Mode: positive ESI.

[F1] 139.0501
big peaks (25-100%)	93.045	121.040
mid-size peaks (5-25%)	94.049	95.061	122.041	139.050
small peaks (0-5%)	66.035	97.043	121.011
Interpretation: Neutral formula C6H6N2O2 ([M+H]+); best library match Urocanic acid, SMILES O=C(O)C=Cc1cnc[nH]1. (Organoheterocyclic compounds > Azoles). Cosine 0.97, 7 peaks. Retention 0.3 min.
Fragment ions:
- 66.035 C4H4N+
- 93.045 C5H5N2+
- 95.061 C5H7N2+
- 121.040 C6H5N2O+
- 139.050 precursor

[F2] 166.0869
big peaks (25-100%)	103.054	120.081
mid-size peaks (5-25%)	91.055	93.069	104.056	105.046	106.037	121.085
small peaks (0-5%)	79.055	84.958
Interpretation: [M+H]+, C9H11NO2, NC(Cc1ccccc1)C(=O)O, Phenylalanine [level 2]. Class: Organic acids and derivatives > Carboxylic acids and derivatives. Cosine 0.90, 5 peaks. Retention 0.5 min.
Fragment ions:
- 79.055 C6H7+
- 91.055 C7H7+ benzyl/tropylium
- 93.069 C7H9+
- 103.054 C8H7+
- 120.081 C8H10N+ phenylalanine immonium

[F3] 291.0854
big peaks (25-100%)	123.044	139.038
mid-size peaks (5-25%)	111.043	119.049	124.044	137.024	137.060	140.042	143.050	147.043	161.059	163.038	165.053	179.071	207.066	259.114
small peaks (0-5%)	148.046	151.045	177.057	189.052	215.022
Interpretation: [M+H]+, C15H14O6, Oc1cc(O)c2c(c1)OC(c1ccc(O)c(O)c1)C(O)C2, epicatechin [level 2] The spectrum does not separate it from 3`,4,4`,5,7-Pentahydroxyflavan (Oc1cc(O)c2c(c1)OC(c1ccc(O)c(O)c1)CC2O). Belongs to Phenylpropanoids and polyketides > Flavonoids. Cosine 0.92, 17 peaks. Retention 1.5 min.
Fragment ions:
- 111.043 C6H7O2+
- 119.049 C8H7O+
- 123.044 C7H7O2+
- 137.024 C7H5O3+
- 139.038 C7H7O3+
- 143.050 C10H7O+
- 147.043 C9H7O2+
- 161.059 C10H9O2+
- 163.038 C9H7O3+
- 165.053 C9H9O3+
- 179.071 C10H11O3+
- 207.066 C11H11O4+

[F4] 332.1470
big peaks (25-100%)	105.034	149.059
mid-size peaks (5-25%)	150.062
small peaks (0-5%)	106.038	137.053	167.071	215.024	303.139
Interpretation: Diethylene glycol dibenzoate, O=C(OCCOCCOC(=O)c1ccccc1)c1ccccc1; C18H18O5, [M+NH4]+. No standard was run. Class: Benzene and substituted derivatives. Retention 2.4 min.
Fragment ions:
- 105.034 C7H5O+ benzoyl
- 149.059 C9H9O2+
Structure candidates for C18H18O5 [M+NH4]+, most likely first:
- Diethylene glycol dibenzoate, O=C(OCCOCCOC(=O)c1ccccc1)c1ccccc1, p=0.97
- something else, p=0.03

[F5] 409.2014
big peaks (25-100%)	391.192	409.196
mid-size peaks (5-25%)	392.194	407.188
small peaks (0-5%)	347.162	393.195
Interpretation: Precursor ion composition C25H29O5+; no structure assigned. Retention 2.7 min.
Fragment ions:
- 347.162 C23H23O3+
- 391.192 C25H27O4+
- 409.196 precursor

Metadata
Sample origin: Homo sapiens
Mass spectrometer: maXis
Preparation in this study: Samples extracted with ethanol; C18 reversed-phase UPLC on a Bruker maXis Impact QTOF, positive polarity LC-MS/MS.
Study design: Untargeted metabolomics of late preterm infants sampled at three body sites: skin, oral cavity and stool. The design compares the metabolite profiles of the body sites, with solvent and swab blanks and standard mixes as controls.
Sample: method: C18 RP-UPLC maXis Impact positive mode; material: skin swab; clinical group: healthy late preterm infant
